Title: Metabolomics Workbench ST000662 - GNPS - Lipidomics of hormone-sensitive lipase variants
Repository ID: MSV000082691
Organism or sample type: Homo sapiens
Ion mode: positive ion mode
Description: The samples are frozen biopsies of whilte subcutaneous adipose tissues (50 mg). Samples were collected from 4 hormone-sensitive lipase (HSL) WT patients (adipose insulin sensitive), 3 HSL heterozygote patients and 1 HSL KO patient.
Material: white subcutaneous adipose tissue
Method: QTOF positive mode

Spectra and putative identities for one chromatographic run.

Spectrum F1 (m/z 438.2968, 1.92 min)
155.0097 / 1 [C3H8O5P+]; 198.0503 / 1; 239.1462 / 1; 266.2840 / 36 [C18H36N+ (C3H9O6P lost)]; 284.2935 / 14 [C18H38NO+ (C3H7O5P lost)]; 364.2610 / 4 [C18H39NO4P+ (C3H6O2 lost)]; 395.2546 / 2; 420.2870 / 14 [C21H43NO5P+ (H2O lost)]; 421.3535 / 2; 438.2971 / 100 [C21H45NO6P+ (precursor)]
Which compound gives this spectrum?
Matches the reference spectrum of LPE O-16:1: C21H44NO6P, ion [M+H]+. Class: ether lysophosphatidylethanolamine.

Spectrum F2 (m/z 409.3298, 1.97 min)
57.0737 / 10; 71.0884 / 11; 85.1032 / 8; 151.0755 / 24 [C9H11O2+]; 163.0754 / 11 [C10H11O2+]; 165.0909 / 26 [C10H13O2+]; 177.0908 / 22 [C11H13O2+]; 179.1065 / 11 [C11H15O2+]; 181.0857 / 4 [C10H13O3+]; 187.1120 / 3 [C13H15O+]; 191.1065 / 12 [C12H15O2+]; 193.1221 / 4 [C12H17O2+]; 195.1014 / 5 [C11H15O3+]; 201.1272 / 4 [C14H17O+]; 205.1221 / 8 [C13H17O2+]; 209.1173 / 3 [C12H17O3+]; 215.1429 / 5 [C15H19O+ (C10H26O3 lost)]; 219.1379 / 7 [C14H19O2+ (C11H26O2 lost)]; 223.1328 / 4 [C13H19O3+ (C12H26O lost)]; 229.1583 / 3; 233.1530 / 6; 237.1482 / 5 [C14H21O3+ (C11H24O lost)]; 247.1691 / 6; 251.1639 / 9 [C15H23O3+ (C10H22O lost)]; 261.1851 / 4; 265.1802 / 11 [C16H25O3+ (C9H20O lost)]; 275.2005 / 4; 279.1954 / 10 [C17H27O3+ (C8H18O lost)]; 289.2161 / 4; 293.2115 / 10 [C18H29O3+ (C7H16O lost)]; 307.2267 / 9 [C19H31O3+ (C6H14O lost)]; 321.2431 / 10 [C20H33O3+ (C5H12O lost)]; 335.2584 / 7 [C21H35O3+ (C4H10O lost)]; 373.3096 / 8 [C25H41O2+ (2 H2O lost)]; 391.3203 / 11 [C25H43O3+ (H2O lost)]; 409.3313 / 100 [C25H45O4+ (precursor)]
Which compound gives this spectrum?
Precursor ion composition C25H45O4+; no structure assigned.

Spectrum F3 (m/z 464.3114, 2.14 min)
142.0262 / 1 [C2H9NO4P+]; 155.0123 / 1; 171.1368 / 4; 173.0217 / 1; 195.0347 / 1; 198.0498 / 1; 292.2993 / 21 [C20H38N+ (C3H9O6P lost)]; 310.3081 / 15; 381.2122 / 1; 390.2752 / 3 [C20H41NO4P+ (C3H6O2 lost)]; 429.3809 / 1; 446.3049 / 13 [C23H45NO5P+ (H2O lost)]; 447.2951 / 1; 447.3399 / 1; 464.3127 / 100 [C23H47NO6P+ (precursor)]
Identity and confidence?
Lipid LPE O-18:2 (C23H46NO6P, [M+H]+); chains and positions are not fixed.

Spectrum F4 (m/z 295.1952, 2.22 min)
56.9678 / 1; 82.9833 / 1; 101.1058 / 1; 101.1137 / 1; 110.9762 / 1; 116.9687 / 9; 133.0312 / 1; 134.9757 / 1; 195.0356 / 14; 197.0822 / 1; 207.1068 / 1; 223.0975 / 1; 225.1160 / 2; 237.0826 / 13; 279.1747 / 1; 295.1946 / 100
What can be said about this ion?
Not annotated.

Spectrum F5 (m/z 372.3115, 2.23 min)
67.0576 / 7; 69.0725 / 2; 79.0575 / 2; 81.0715 / 9; 83.0881 / 4; 93.0717 / 3; 95.0867 / 11 [C7H11+]; 107.0878 / 2; 109.1017 / 7 [C8H13+]; 119.0860 / 4 [C9H11+]; 121.1013 / 7 [C9H13+]; 123.1160 / 7 [C9H15+]; 133.1020 / 8 [C10H13+]; 135.1175 / 5 [C10H15+]; 137.1316 / 3; 147.1170 / 6 [C11H15+]; 149.1319 / 7 [C11H17+]; 151.1480 / 4 [C11H19+]; 155.1423 / 3; 161.1323 / 8 [C12H17+]; 163.1477 / 7 [C12H19+]; 165.1631 / 5 [C12H21+]; 175.1470 / 6; 179.1783 / 5; 189.1633 / 3; 217.1951 / 2; 245.2258 / 52 [C18H29+ (C3H13NO4 lost)]; 263.2366 / 100 [C18H31O+ (C3H11NO3 lost)]; 281.2448 / 3; 319.3010 / 2; 337.2745 / 69 [C21H37O3+ (H2O + NH3 lost)]; 337.3104 / 6; 355.2840 / 45 [C21H39O4+ (NH3 lost)]; 372.3095 / 27 [C21H42NO4+ (precursor)]
Identity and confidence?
Lipid MG 18:2 (C21H38O4, [M+NH4]+); chains and positions are not fixed.

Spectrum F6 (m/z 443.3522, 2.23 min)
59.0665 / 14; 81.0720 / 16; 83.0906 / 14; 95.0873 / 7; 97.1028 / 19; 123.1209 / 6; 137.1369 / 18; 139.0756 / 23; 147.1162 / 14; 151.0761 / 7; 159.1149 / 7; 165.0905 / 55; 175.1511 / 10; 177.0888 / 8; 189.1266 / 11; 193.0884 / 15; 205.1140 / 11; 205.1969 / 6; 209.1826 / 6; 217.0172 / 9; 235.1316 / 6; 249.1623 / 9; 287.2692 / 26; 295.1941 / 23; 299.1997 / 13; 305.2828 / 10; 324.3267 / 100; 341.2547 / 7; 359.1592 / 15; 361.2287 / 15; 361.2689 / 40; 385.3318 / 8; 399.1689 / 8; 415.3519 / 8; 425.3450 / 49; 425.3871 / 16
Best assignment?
Not annotated.

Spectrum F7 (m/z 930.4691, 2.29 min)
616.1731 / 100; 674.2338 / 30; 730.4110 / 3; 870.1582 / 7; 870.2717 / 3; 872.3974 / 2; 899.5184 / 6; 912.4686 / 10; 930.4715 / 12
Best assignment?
Unassigned.

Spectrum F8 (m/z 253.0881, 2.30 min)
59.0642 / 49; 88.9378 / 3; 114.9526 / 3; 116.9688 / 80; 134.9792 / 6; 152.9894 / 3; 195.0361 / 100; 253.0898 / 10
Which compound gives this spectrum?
No confident match or formula.

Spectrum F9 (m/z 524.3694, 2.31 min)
86.0979 / 1; 104.1085 / 8; 125.0004 / 2 [C2H6O4P+]; 184.0736 / 34 [C5H15NO4P+]; 258.1096 / 1; 341.3049 / 2 [C21H41O3+ (C5H14NO4P lost)]; 447.2862 / 1; 506.3610 / 14 [C26H53NO6P+ (H2O lost)]; 522.7198 / 1; 524.3711 / 100 [C26H55NO7P+ (precursor)]
What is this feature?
LPC 18:0, C26H54NO7P, [M+H]+; lysophosphatidylcholine by its class-specific fragments.

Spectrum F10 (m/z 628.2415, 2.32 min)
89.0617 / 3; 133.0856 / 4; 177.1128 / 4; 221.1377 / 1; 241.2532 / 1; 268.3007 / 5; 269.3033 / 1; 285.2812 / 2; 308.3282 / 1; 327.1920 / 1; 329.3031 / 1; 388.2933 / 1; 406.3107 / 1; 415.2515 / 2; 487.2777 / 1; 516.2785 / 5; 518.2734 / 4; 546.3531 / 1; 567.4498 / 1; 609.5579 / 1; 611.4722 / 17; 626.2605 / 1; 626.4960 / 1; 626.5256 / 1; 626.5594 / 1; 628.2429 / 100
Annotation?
Unassigned.

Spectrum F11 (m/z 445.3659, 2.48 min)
137.0980 / 2; 149.0954 / 3; 163.1115 / 4 [C11H15O+]; 165.0905 / 44 [C10H13O2+]; 177.0909 / 4; 191.1068 / 4 [C12H15O2+]; 203.1047 / 4; 205.1216 / 8 [C13H17O2+]; 219.1373 / 3; 231.1371 / 4; 289.2169 / 2; 345.2774 / 5 [C23H37O2+ (C6H12O lost)]; 371.2932 / 3; 399.3192 / 3; 409.3445 / 2; 426.0132 / 2; 427.3566 / 100 [C29H47O2+ (H2O lost)]; 445.3686 / 33 [C29H49O3+ (precursor)]
Best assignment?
The ion is C29H49O3+. Likely class: Prenol lipids.

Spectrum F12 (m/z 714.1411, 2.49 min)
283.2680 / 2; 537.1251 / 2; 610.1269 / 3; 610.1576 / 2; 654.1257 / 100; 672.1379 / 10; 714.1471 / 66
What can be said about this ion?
Not annotated.

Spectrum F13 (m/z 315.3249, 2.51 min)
55.0588 / 48; 57.0735 / 36; 57.0888 / 5; 67.0584 / 5; 69.0729 / 63; 71.0890 / 34; 81.0720 / 4; 83.0873 / 69; 85.1019 / 17 [C6H13+]; 97.1023 / 100 [C7H13+]; 99.1178 / 9 [C7H15+]; 111.1176 / 78 [C8H15+]; 125.1324 / 37 [C9H17+ (C11H26O2 lost)]; 139.1474 / 23 [C10H19+ (C10H24O2 lost)]; 141.1619 / 9; 149.0619 / 7; 153.1637 / 29 [C11H21+ (C9H22O2 lost)]; 155.1762 / 7; 167.1780 / 19; 181.1943 / 20; 183.2101 / 11 [C13H27+ (C7H16O2 lost)]; 195.2107 / 20; 197.0554 / 4; 209.2258 / 9; 214.9543 / 6; 232.9857 / 8; 237.2594 / 9 [C17H33+ (C3H10O2 lost)]; 247.2458 / 11; 256.9664 / 13; 279.3052 / 75 [C20H39+ (2 H2O lost)]; 283.2532 / 10; 297.2784 / 24; 297.3158 / 31 [C20H41O+ (H2O lost)]; 298.2448 / 8; 298.2755 / 4; 315.3228 / 14 [C20H43O2+ (precursor)]
What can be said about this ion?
Likely formula C20H42O2 ([M+H]+, ion C20H43O2+). Likely class: Fatty Acyls.

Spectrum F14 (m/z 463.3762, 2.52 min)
149.0958 / 2; 165.0906 / 33 [C10H13O2+]; 177.0916 / 3; 191.1053 / 3; 203.1069 / 5 [C13H15O2+]; 205.1222 / 8 [C13H17O2+]; 261.1833 / 2; 345.2783 / 3; 359.3003 / 3; 371.2959 / 3; 399.3229 / 3; 403.2138 / 13; 427.3571 / 100 [C29H47O2+ (2 H2O lost)]; 428.3583 / 5; 445.3668 / 18 [C29H49O3+ (H2O lost)]; 463.3826 / 11 [C29H51O4+ (precursor)]
What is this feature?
The ion is C29H51O4+. Likely class: Prenol lipids.

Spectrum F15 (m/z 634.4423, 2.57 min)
184.0728 / 22 [C5H15NO4P+]; 195.0361 / 1; 353.2702 / 6 [C21H37O4+]; 483.1316 / 2; 484.1298 / 2; 493.3850 / 8; 498.1486 / 5; 499.1502 / 19; 509.2411 / 1; 512.1675 / 2; 514.1381 / 2; 526.1617 / 1; 528.1561 / 2; 543.1427 / 3; 556.1393 / 2; 556.1543 / 4; 557.1522 / 3; 558.1608 / 6; 561.1517 / 6; 570.1746 / 1; 572.1842 / 26; 574.1603 / 3; 598.1520 / 1; 599.4309 / 1; 606.1932 / 1; 614.1692 / 2; 615.1852 / 2; 616.1708 / 8; 616.3193 / 1; 616.4039 / 3; 617.1789 / 44; 617.4363 / 3; 619.1493 / 1; 619.1693 / 4; 634.4459 / 100 [C33H65NO8P+ (precursor)]
What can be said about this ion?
phosphatidylcholine; PC 25:1; C33H64NO8P; [M+H]+.

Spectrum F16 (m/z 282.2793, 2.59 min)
55.0573 / 8; 57.0733 / 5; 67.0570 / 2; 69.0720 / 11; 71.0883 / 3; 81.0723 / 4; 83.0871 / 8; 86.0619 / 2; 93.0713 / 2; 95.0866 / 4 [C7H11+ (C11H25NO lost)]; 97.0661 / 3; 97.1020 / 6 [C7H13+ (C11H23NO lost)]; 100.0772 / 2; 107.0858 / 2 [C8H11+ (C10H25NO lost)]; 109.1028 / 2; 111.0815 / 2 [C7H11O+ (C11H25N lost)]; 111.1179 / 3 [C8H15+ (C10H21NO lost)]; 114.0920 / 3 [C6H12NO+ (C12H24 lost)]; 121.1016 / 7 [C9H13+ (C9H23NO lost)]; 123.1167 / 2 [C9H15+ (C9H21NO lost)]; 125.0964 / 3 [C8H13O+ (C10H23N lost)]; 128.1066 / 3 [C7H14NO+ (C11H22 lost)]; 135.1170 / 7 [C10H15+ (C8H21NO lost)]; 139.1123 / 3 [C9H15O+ (C9H21N lost)]; 142.1225 / 2 [C8H16NO+ (C10H20 lost)]; 149.1326 / 6 [C11H17+ (C7H19NO lost)]; 153.1264 / 2; 163.1484 / 3; 177.1630 / 3; 191.1792 / 2; 205.1941 / 2 [C15H25+ (C3H11NO lost)]; 212.1994 / 2; 240.2677 / 2 [C16H34N+ (C2H2O lost)]; 247.2423 / 17 [C18H31+ (H2O + NH3 lost)]; 265.2528 / 20 [C18H33O+ (NH3 lost)]; 282.2793 / 100 [C18H36NO+ (precursor)]
Annotation?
Likely formula C18H35NO ([M+H]+, ion C18H36NO+).

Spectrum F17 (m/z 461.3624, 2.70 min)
59.0655 / 4; 69.0754 / 3; 81.0745 / 4; 95.0872 / 3; 123.1187 / 4; 137.0641 / 3; 139.0755 / 11 [C8H11O2+]; 147.1162 / 4; 151.0767 / 3; 165.0554 / 3; 165.0913 / 15 [C10H13O2+]; 166.0990 / 4; 177.0905 / 5 [C11H13O2+]; 179.0654 / 4; 195.0376 / 9; 203.1066 / 5 [C13H15O2+]; 205.1214 / 3; 205.1931 / 4; 229.1177 / 3; 231.2138 / 3; 287.2726 / 3; 305.2151 / 4; 305.2847 / 4; 333.2788 / 3; 361.2715 / 5; 378.2149 / 3; 379.2845 / 12 [C23H39O4+ (C6H10 lost)]; 397.3412 / 5; 401.3453 / 3; 407.3303 / 6 [C29H43O+ (3 H2O lost)]; 415.3261 / 4; 415.3553 / 10 [C28H47O2+ (CH2O2 lost)]; 425.3423 / 23 [C29H45O2+ (2 H2O lost)]; 426.3505 / 34 [C29H46O2+•]; 443.3526 / 100 [C29H47O3+ (H2O lost)]; 444.3568 / 10
Identity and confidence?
The ion is C29H49O4+.

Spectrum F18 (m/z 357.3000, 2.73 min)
55.0573 / 3; 57.0745 / 4; 59.0639 / 4; 67.0568 / 7; 69.0719 / 6; 69.0797 / 2; 79.0581 / 7; 81.0733 / 11; 83.0854 / 6 [C6H11+]; 93.0701 / 5 [C7H9+]; 95.0860 / 10 [C7H11+]; 97.0643 / 2 [C6H9O+]; 97.1022 / 12 [C7H13+]; 107.0855 / 6 [C8H11+]; 109.1012 / 6 [C8H13+]; 121.1019 / 20 [C9H13+]; 123.1143 / 4; 125.0959 / 4 [C8H13O+]; 135.1163 / 18 [C10H15+]; 139.1128 / 3 [C9H15O+]; 141.1310 / 2; 149.1322 / 12 [C11H17+]; 151.1511 / 5; 157.1221 / 3; 163.1459 / 4; 165.1660 / 5; 177.1630 / 3 [C13H21+ (C8H20O4 lost)]; 181.1686 / 3; 205.1979 / 4; 247.2408 / 47 [C18H31+ (C3H10O4 lost)]; 255.9672 / 3; 256.9632 / 9; 265.2535 / 82 [C18H33O+ (C3H8O3 lost)]; 283.2613 / 15; 339.2894 / 100 [C21H39O3+ (H2O lost)]; 357.3013 / 77 [C21H41O4+ (precursor)]
What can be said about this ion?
C21H40O4, seen as [M+H]+: MG 18:1. (monoacylglycerol)
